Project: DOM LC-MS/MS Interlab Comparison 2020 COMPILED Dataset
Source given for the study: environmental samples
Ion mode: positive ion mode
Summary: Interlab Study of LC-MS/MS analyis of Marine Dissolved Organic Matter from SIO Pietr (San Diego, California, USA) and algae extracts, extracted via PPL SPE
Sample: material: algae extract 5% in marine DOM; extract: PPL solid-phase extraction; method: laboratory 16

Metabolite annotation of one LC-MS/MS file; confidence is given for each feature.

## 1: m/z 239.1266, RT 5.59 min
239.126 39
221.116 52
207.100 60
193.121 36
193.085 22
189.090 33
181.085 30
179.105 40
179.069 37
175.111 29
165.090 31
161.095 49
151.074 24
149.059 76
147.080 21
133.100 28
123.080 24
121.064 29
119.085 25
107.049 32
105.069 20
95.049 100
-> Ion formula C13H19O4+; adduct and structure open.
Annotated peaks: 239.126 C13H19O4+ (precursor); 221.116 C13H17O3+ (H2O lost); 207.100 C12H15O3+ (CH4O lost); 193.121 C12H17O2+ (CH2O2 lost); 193.085 C11H13O3+ (C2H6O lost); 189.090 C12H13O2+ (CH6O2 lost); 181.085 C10H13O3+ (C3H6O lost); 179.105 C11H15O2+ (C2H4O2 lost); 179.069 C10H11O3+ (C3H8O lost); 175.111 C12H15O+ (CH2O2 + H2O lost); 165.090 C10H13O2+ (C3H6O2 lost); 161.095 C11H13O+ (C2H6O3 lost); 151.074 C9H11O2+ (C4H8O2 lost); 149.059 C9H9O2+ (C4H10O2 lost); 147.080 C10H11O+ (C3H8O3 lost); 133.100 C10H13+; 123.080 C8H11O+; 121.064 C8H9O+; 119.085 C9H11+; 107.049 C7H7O+; 105.069 C8H9+; 95.049 C6H7O+

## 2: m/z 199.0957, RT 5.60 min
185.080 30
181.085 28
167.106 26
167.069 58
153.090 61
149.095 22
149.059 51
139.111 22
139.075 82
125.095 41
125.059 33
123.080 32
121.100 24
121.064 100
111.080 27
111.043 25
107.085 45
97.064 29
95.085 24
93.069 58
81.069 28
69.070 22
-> Likely formula C10H14O4 ([M+H]+, ion C10H15O4+).
Annotated peaks: 185.080 C9H13O4+ (CH2 lost); 181.085 C10H13O3+ (H2O lost); 167.069 C9H11O3+ (CH4O lost); 153.090 C9H13O2+ (CH2O2 lost); 149.059 C9H9O2+ (CH6O2 lost); 139.075 C8H11O2+ (C2H4O2 lost); 125.095 C8H13O+ (C2H2O3 lost); 125.059 C7H9O2+ (C3H6O2 lost); 123.080 C8H11O+ (C2H4O3 lost); 121.100 C9H13+ (CH2O4 lost); 121.064 C8H9O+ (C2H6O3 lost); 111.080 C7H11O+ (C3H4O3 lost); 111.043 C6H7O2+ (C4H8O2 lost); 107.085 C8H11+ (C2H4O4 lost); 97.064 C6H9O+; 95.085 C7H11+; 93.069 C7H9+; 81.069 C6H9+; 69.070 C5H9+

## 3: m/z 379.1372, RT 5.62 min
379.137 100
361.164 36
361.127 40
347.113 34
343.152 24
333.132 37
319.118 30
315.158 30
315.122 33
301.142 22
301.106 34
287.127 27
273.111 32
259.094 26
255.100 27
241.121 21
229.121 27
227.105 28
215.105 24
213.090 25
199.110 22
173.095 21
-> Ion formula C19H23O8+; adduct and structure open.
Annotated peaks: 379.137 C19H23O8+ (precursor); 361.127 C19H21O7+ (H2O lost); 333.132 C18H21O6+ (CH2O2 lost); 315.122 C18H19O5+ (CH2O2 + H2O lost); 301.142 C18H21O4+ (CH2O4 lost); 301.106 C17H17O5+ (C2H6O3 lost); 287.127 C17H19O4+ (C2H4O4 lost); 273.111 C16H17O4+; 255.100 C16H15O3+; 241.121 C16H17O2+; 229.121 C15H17O2+; 227.105 C15H15O2+; 213.090 C14H13O2+; 199.110 C14H15O+; 173.095 C12H13O+

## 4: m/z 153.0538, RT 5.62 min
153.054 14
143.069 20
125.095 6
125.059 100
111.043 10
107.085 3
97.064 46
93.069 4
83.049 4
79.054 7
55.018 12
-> Ion formula C8H9O3+; adduct and structure open.
Annotated peaks: 153.054 C8H9O3+ (precursor); 125.059 C7H9O2+ (CO lost); 111.043 C6H7O2+ (C2H2O lost); 97.064 C6H9O+ (C2O2 lost); 83.049 C5H7O+ (C3H2O2 lost); 79.054 C6H7+ (C2H2O3 lost); 55.018 C3H3O+ (C5H6O2 lost)

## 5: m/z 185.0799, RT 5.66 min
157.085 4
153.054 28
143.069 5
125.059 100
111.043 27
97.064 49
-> Ion formula C9H13O4+; adduct and structure open. May be an in-source fragment of 2.
Annotated peaks: 157.085 C8H13O3+ (CO lost); 153.054 C8H9O3+ (CH4O lost); 143.069 C7H11O3+ (C2H2O lost); 125.059 C7H9O2+ (C2H4O2 lost); 111.043 C6H7O2+ (C3H6O2 lost); 97.064 C6H9O+ (C3H4O3 lost)

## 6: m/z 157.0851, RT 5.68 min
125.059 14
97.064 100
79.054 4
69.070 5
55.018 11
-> Likely formula C8H12O3 ([M+H]+, ion C8H13O3+).
Possible structures for C8H12O3 [M+H]+ (probability): methyl 5-oxohept-6-enoate, C=CC(=O)CCCC(=O)OC: 0.14; methyl 7-oxohept-5-enoate, COC(=O)CCCC=CC=O: 0.04; 4-Oxohex-5-enyl acetate, C=CC(=O)CCCOC(C)=O: 0.03; methyl 5-methyl-4-oxohex-5-enoate, C=C(C)C(=O)CCC(=O)OC: 0.03; something else: 0.76
Annotated peaks: 125.059 C7H9O2+ (CH4O lost); 97.064 C6H9O+ (C2H4O2 lost); 69.070 C5H9+ (C3H4O3 lost); 55.018 C3H3O+

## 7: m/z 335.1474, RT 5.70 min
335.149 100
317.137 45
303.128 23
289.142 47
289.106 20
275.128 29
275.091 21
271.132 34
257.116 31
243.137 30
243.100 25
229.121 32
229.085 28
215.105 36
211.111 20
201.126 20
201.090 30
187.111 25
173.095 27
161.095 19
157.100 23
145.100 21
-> Ion formula C18H23O6+; adduct and structure open.
Annotated peaks: 335.149 C18H23O6+ (precursor); 317.137 C18H21O5+ (H2O lost); 289.142 C17H21O4+ (CH2O2 lost); 289.106 C16H17O5+ (C2H6O lost); 275.128 C16H19O4+ (C2H4O2 lost); 275.091 C15H15O5+ (C3H8O lost); 271.132 C17H19O3+ (CH2O2 + H2O lost); 257.116 C16H17O3+ (C2H6O3 lost); 243.137 C16H19O2+ (C2H4O4 lost); 243.100 C15H15O3+ (C3H8O3 lost); 229.121 C15H17O2+; 229.085 C14H13O3+; 215.105 C14H15O2+; 211.111 C15H15O+; 201.126 C14H17O+; 201.090 C13H13O2+; 187.111 C13H15O+; 173.095 C12H13O+; 161.095 C11H13O+; 157.100 C12H13+; 145.100 C11H13+

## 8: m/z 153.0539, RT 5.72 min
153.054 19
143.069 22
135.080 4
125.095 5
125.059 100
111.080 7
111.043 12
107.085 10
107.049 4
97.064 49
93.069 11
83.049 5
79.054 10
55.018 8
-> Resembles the [M+H]+ spectrum of 4-Methylcatechol (Cc1ccc(O)c(O)c1, m/z 125.0597); the precursor differs by +CO. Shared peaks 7, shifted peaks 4. So [M+H]+ of C8H8O3. Treat the relationship as a lead only. Possibly an in-source product of 5.
Annotated peaks: 153.054 C8H9O3+ (precursor); 125.059 C7H9O2+ (CO lost); 111.043 C6H7O2+ (C2H2O lost); 107.049 C7H7O+ (CH2O2 lost); 97.064 C6H9O+ (C2O2 lost); 83.049 C5H7O+ (C3H2O2 lost); 79.054 C6H7+ (C2H2O3 lost); 55.018 C3H3O+ (C5H6O2 lost)

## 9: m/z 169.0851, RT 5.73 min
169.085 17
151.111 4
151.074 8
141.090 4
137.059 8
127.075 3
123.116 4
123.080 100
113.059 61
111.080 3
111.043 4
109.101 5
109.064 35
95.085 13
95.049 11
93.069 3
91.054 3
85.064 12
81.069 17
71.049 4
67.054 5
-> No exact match. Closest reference: FA 9:2 ([M+H]+ 155.1067), shifted by +13.9793 (+O -H2). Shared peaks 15, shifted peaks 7. Likely C9H12O3, observed as [M+H]+. Treat the relationship as a lead only.
Annotated peaks: 169.085 C9H13O3+ (precursor); 151.074 C9H11O2+ (H2O lost); 123.080 C8H11O+ (CH2O2 lost); 113.059 C6H9O2+ (C3H4O lost); 111.080 C7H11O+ (C2H2O2 lost); 111.043 C6H7O2+ (C3H6O lost); 109.064 C7H9O+ (C2H4O2 lost); 95.085 C7H11+ (C2H2O3 lost); 95.049 C6H7O+ (C3H6O2 lost); 93.069 C7H9+ (C2H4O3 lost); 91.054 C7H7+ (C2H6O3 lost); 85.064 C5H9O+ (C4H4O2 lost); 81.069 C6H9+ (C3H4O3 lost); 71.049 C4H7O+ (C5H6O2 lost); 67.054 C5H7+

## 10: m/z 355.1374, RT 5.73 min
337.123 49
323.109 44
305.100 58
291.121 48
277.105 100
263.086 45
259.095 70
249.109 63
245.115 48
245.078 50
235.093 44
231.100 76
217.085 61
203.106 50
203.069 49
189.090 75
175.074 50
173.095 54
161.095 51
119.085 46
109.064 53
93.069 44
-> Likely formula C17H22O8 ([M+H]+, ion C17H23O8+).
Annotated peaks: 305.100 C16H17O6+ (CH6O2 lost); 291.121 C16H19O5+ (CH2O2 + H2O lost); 277.105 C15H17O5+ (C2H6O3 lost); 259.095 C15H15O4+ (C2H8O4 lost); 231.100 C14H15O3+; 217.085 C13H13O3+; 203.106 C13H15O2+; 203.069 C12H11O3+; 189.090 C12H13O2+; 175.074 C11H11O2+; 173.095 C12H13O+; 161.095 C11H13O+; 119.085 C9H11+; 109.064 C7H9O+; 93.069 C7H9+

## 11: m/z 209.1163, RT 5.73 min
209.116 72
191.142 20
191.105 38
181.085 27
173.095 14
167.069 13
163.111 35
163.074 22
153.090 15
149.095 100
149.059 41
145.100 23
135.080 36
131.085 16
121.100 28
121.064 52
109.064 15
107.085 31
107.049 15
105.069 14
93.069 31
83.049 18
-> Ion formula C12H17O3+; adduct and structure open.
Annotated peaks: 209.116 C12H17O3+ (precursor); 191.105 C12H15O2+ (H2O lost); 181.085 C10H13O3+ (C2H4 lost); 173.095 C12H13O+ (2 H2O lost); 167.069 C9H11O3+ (C3H6 lost); 163.111 C11H15O+ (CH2O2 lost); 163.074 C10H11O2+ (C2H6O lost); 153.090 C9H13O2+ (C3H4O lost); 149.095 C10H13O+ (C2H4O2 lost); 149.059 C9H9O2+ (C3H8O lost); 145.100 C11H13+ (CH2O2 + H2O lost); 135.080 C9H11O+ (C3H6O2 lost); 131.085 C10H11+ (C2H6O3 lost); 121.100 C9H13+ (C3H4O3 lost); 121.064 C8H9O+ (C4H8O2 lost); 109.064 C7H9O+; 107.085 C8H11+; 107.049 C7H7O+; 105.069 C8H9+; 93.069 C7H9+; 83.049 C5H7O+

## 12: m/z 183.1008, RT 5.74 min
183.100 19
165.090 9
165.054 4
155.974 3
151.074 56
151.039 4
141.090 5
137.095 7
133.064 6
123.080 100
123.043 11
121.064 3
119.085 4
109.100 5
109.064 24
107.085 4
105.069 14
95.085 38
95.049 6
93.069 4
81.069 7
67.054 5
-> Ion formula C10H15O3+; adduct and structure open.
Annotated peaks: 183.100 C10H15O3+ (precursor); 165.090 C10H13O2+ (H2O lost); 151.074 C9H11O2+ (CH4O lost); 141.090 C8H13O2+ (C2H2O lost); 137.095 C9H13O+ (CH2O2 lost); 133.064 C9H9O+ (CH6O2 lost); 123.080 C8H11O+ (C2H4O2 lost); 123.043 C7H7O2+ (C3H8O lost); 109.100 C8H13+ (C2H2O3 lost); 109.064 C7H9O+ (C3H6O2 lost); 105.069 C8H9+ (C2H6O3 lost); 95.085 C7H11+ (C3H4O3 lost); 95.049 C6H7O+ (C4H8O2 lost); 93.069 C7H9+ (C3H6O3 lost); 81.069 C6H9+; 67.054 C5H7+
